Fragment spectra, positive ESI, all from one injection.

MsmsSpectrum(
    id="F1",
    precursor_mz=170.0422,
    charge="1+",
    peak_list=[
    (55.0551, 189, "C4H7+"),
    (58.0660, 999, "C3H8N+"),
    (72.0450, 363, "C3H6NO+ loss of C2H3NaO3"),
    (79.0548, 39),
    (81.0453, 112),
    (81.0580, 46),
    (82.0655, 55),
    (83.0859, 55),
    (89.0713, 150),
    (95.0860, 45),
    (96.0811, 157),
    (122.0965, 38),
    (123.0792, 153),
    (153.1383, 31),
    (154.1222, 50)
]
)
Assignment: Ion C5H9NNaO4+, likely [M+Na]+ of C5H9NO4; structure open. This ion alone may not settle the call. Confidence 0.92. Elutes at 1.1 min. Collision energy 55.

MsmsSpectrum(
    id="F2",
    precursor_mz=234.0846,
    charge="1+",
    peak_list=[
    (57.0707, 47, "C4H9+"),
    (70.0658, 125, "C4H8N+"),
    (82.0530, 55),
    (87.0445, 999, "C4H7O2+"),
    (110.0720, 230, "C5H8N3+")
]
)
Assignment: Ion C9H13N3NaO3+, likely [M+Na]+ of C9H13N3O3; structure open. This ion alone may not settle the call. Confidence 0.91. Elutes at 1.1 min. Collision energy 55.

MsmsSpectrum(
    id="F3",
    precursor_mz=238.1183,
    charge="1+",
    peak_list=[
    (70.0658, 999, "C4H8N+"),
    (88.0762, 31),
    (98.0604, 399, "C5H8NO+"),
    (113.0711, 61, "C5H9N2O+"),
    (122.0964, 81, "C8H12N+"),
    (125.0709, 274, "C6H9N2O+"),
    (167.1178, 255, "C9H15N2O+ loss of C2HNO2"),
    (195.1125, 80, "C10H15N2O2+ loss of HNCO")
]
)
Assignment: Ion formula C11H16N3O3+; adduct and structure open. Confidence 0.91. Elutes at 1.2 min. Collision energy 55.

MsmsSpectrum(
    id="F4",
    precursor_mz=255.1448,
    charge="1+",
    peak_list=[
    (70.0658, 999, "C4H8N+"),
    (98.0604, 412, "C5H8NO+"),
    (113.0711, 109, "C5H9N2O+"),
    (122.0964, 47, "C8H12N+"),
    (125.0709, 317, "C6H9N2O+"),
    (167.1178, 536, "C9H15N2O+ loss of C2H4N2O2"),
    (168.1213, 34),
    (195.1127, 400, "C10H15N2O2+ loss of CH4N2O"),
    (196.1157, 45),
    (238.1184, 162, "C11H16N3O3+ loss of NH3")
]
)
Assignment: Ion formula C11H19N4O3+; adduct and structure open. Confidence 0.99. Elutes at 1.2 min. Collision energy 55.
Structure candidates for C11H18N4O3 [M+H]+, most likely first: NC(O)=NCCCC1NC(=O)C2CCCN2C1=O (in silico): 0.12 | not listed: 0.88

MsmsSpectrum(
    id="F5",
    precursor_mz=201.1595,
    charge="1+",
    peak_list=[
    (55.0550, 52, "C4H7+"),
    (56.0503, 163, "C3H6N+"),
    (58.0659, 102, "C3H8N+"),
    (70.0658, 50, "C4H8N+"),
    (72.0815, 237, "C4H10N+"),
    (74.0607, 999, "C3H8NO+"),
    (75.0641, 32),
    (81.0704, 79, "C6H9+"),
    (84.0814, 71, "C5H10N+"),
    (85.0401, 84, "C3H5N2O+"),
    (112.0758, 171, "C6H10NO+ loss of C4H11NO"),
    (113.0714, 37),
    (123.1168, 173, "C9H15+ loss of CH6N2O2"),
    (127.0863, 45, "C6H11N2O+ loss of C4H10O"),
    (138.1272, 39),
    (155.1178, 54, "C8H15N2O+ loss of C2H6O"),
    (201.1593, 49, "C10H21N2O2+ precursor")
]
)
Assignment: Ion C10H21N2O2+, likely [M+H]+ of C10H20N2O2; structure open. Confidence 0.93. Elutes at 1.3 min. Collision energy 55.
Structure candidates for C10H20N2O2 [M+H]+, most likely first: N-(1-hydroxy-2,2,6,6-tetramethylpiperidin-4-yl)formamide, CC1(C)CC(NC=O)CC(C)(C)N1O: 0.46 | CC1C(=NO)CC(C)(C)N(O)C1(C)C: 0.07 | 1-hydroxy-4-methanimidoyl-2,2,6,6-tetramethylpiperidin-4-ol, CC1(C)CC(O)(C=N)CC(C)(C)N1O: 0.06 | not listed: 0.41

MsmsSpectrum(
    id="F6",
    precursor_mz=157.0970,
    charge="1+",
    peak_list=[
    (53.0395, 50, "C4H5+"),
    (55.0551, 407, "C4H7+"),
    (60.9873, 35),
    (72.0814, 999, "C4H10N+ loss of C3H3NO2"),
    (73.0848, 32),
    (78.9976, 329),
    (83.0497, 265, "C5H7O+ loss of C2H6N2O"),
    (84.0813, 337, "C5H10N+ loss of C2H3NO2"),
    (97.0079, 988),
    (100.0760, 196, "C5H10NO+ loss of C2H3NO"),
    (106.9921, 235),
    (112.0758, 103, "C6H10NO+ loss of CH3NO"),
    (114.0426, 43),
    (120.0238, 33),
    (125.0025, 521),
    (129.1022, 31),
    (157.0970, 132, "C7H13N2O2+ precursor")
]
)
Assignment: Ion C7H13N2O2+, likely [M+H]+ of C7H12N2O2; structure open. Confidence 0.95. Elutes at 1.3 min. Collision energy 55.
Structure candidates for C7H12N2O2 [M+H]+, most likely first: CC(C)C1NC(=O)CNC1=O: 0.09 | 3-propylpiperazine-2,5-dione, CCCC1NC(=O)CNC1=O: 0.04 | not listed: 0.87

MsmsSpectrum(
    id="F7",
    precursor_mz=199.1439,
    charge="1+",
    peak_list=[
    (56.0503, 45, "C3H6N+"),
    (70.0658, 80, "C4H8N+"),
    (74.0971, 58, "C4H12N+"),
    (100.0760, 999, "C5H10NO+ loss of C5H9NO"),
    (101.0791, 43)
]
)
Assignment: Ion formula C10H19N2O2+; adduct and structure open. Confidence 0.99. Elutes at 1.5 min. Collision energy 55.

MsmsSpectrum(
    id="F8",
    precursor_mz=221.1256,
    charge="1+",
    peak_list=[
    (57.0706, 116, "C4H9+"),
    (58.0660, 931, "C3H8N+"),
    (67.0551, 93, "C5H7+"),
    (73.0474, 314),
    (81.0705, 517, "C6H9+"),
    (84.0814, 110, "C5H10N+"),
    (91.0580, 909),
    (102.0914, 497, "C5H12NO+"),
    (107.0495, 405, "C7H7O+"),
    (121.0647, 117, "C8H9O+"),
    (122.0577, 999, "C5H9NNaO+ loss of C5H9NO"),
    (123.1174, 345, "C9H15+ loss of CH3N2NaO2"),
    (130.0650, 498, "C9H8N+ loss of CH10NNaO2"),
    (132.0441, 379),
    (134.0600, 346, "C8H8NO+ loss of C2H10NNaO"),
    (157.0755, 197),
    (158.0599, 711),
    (175.0859, 219)
]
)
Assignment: Ion formula C10H18N2NaO2+; adduct and structure open. This ion alone may not settle the call. Confidence 0.97. Elutes at 1.5 min. Collision energy 55.

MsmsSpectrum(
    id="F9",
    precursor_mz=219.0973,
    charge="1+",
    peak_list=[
    (70.0295, 352, "C3H4NO+"),
    (72.0451, 465, "C3H6NO+"),
    (75.0448, 46, "C3H7O2+"),
    (83.0496, 30),
    (87.0446, 30),
    (88.0398, 450, "C3H6NO2+"),
    (90.0554, 999, "C3H8NO2+"),
    (98.0241, 244, "C4H4NO2+"),
    (104.0708, 730, "C4H10NO2+"),
    (115.0498, 30),
    (116.0340, 112, "C4H6NO3+"),
    (130.0497, 89, "C5H8NO3+ loss of C3H7NO2"),
    (203.1436, 43)
]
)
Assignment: Ion C8H15N2O5+, likely [M+H]+ of C8H14N2O5; structure open. Confidence 1.00. Elutes at 1.6 min. Collision energy 55.
Structure candidates for C8H14N2O5 [M+H]+, most likely first: 3-[(3-methoxy-3-oxopropyl)carbamoylamino]propanoic acid, COC(=O)CCNC(=O)NCCC(=O)O: 0.18 | not listed: 0.82

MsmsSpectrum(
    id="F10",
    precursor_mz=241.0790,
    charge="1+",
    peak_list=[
    (55.0551, 144, "C4H7+"),
    (61.9454, 136),
    (67.9783, 114),
    (69.0708, 205, "C5H9+"),
    (70.0658, 237, "C4H8N+"),
    (74.0607, 999, "C3H8NO+"),
    (74.9204, 123),
    (85.8631, 136),
    (86.0606, 142, "C4H8NO+"),
    (112.0371, 639, "C3H7NNaO2+"),
    (126.0528, 163, "C4H9NNaO2+"),
    (141.9243, 138),
    (152.1065, 186)
]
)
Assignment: Ion C8H14N2NaO5+, likely [M+Na]+ of C8H14N2O5; structure open. This ion alone may not settle the call. Confidence 0.93. Elutes at 1.7 min. Collision energy 55.

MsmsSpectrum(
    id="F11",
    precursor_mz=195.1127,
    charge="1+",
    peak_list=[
    (70.0658, 999, "C4H8N+"),
    (71.0691, 33),
    (98.0604, 612, "C5H8NO+ loss of C5H7NO"),
    (195.1127, 254, "C10H15N2O2+ precursor")
]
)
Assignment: Ion formula C10H15N2O2+; adduct and structure open. Confidence 1.00. Elutes at 1.8 min. Collision energy 55.

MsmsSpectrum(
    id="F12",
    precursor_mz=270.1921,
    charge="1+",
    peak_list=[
    (57.0707, 43, "C4H9+"),
    (60.0564, 45),
    (70.0658, 166, "C4H8N+"),
    (71.0498, 68, "C4H7O+"),
    (85.0401, 88, "C3H5N2O+"),
    (86.0969, 253, "C5H12N+"),
    (98.0603, 826, "C5H8NO+"),
    (110.0602, 129, "C6H8NO+"),
    (112.0871, 50, "C5H10N3+"),
    (113.1076, 170, "C6H13N2+"),
    (138.1275, 168, "C9H16N+"),
    (141.1020, 175, "C7H13N2O+"),
    (166.1226, 161, "C10H16NO+"),
    (183.1490, 999, "C10H19N2O+ loss of C2H5N3O"),
    (184.1528, 67),
    (211.1438, 808, "C11H19N2O2+ loss of CH5N3"),
    (212.1478, 66)
]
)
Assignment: Ion C12H24N5O2+, likely [M+H]+ of C12H23N5O2; structure open. Likely class: Carboxylic acids and derivatives. Confidence 0.99. Elutes at 1.8 min. Collision energy 55.
Structure candidates for C12H23N5O2 [M+H]+, most likely first: cyclo(L-Leu-Arg), CC(C)CC1NC(=O)C(CCCNC(=N)N)NC1=O: 0.44 | CCC(C)C1NC(=O)C(CCCNC(=N)N)NC1=O (in silico): 0.07 | not listed: 0.49

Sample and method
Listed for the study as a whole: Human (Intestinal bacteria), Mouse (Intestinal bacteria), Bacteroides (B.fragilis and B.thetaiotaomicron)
MS platform: Thermo Q-Exactive HF
Preparation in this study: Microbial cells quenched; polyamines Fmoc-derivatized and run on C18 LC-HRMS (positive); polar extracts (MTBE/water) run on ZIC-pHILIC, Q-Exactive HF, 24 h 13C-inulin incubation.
Material: culture medium supernatant
Time: 24 h
Treatment: 13C-labelled inulin tracer
Method: Fmoc-derivatization-LC-HRMS
Project: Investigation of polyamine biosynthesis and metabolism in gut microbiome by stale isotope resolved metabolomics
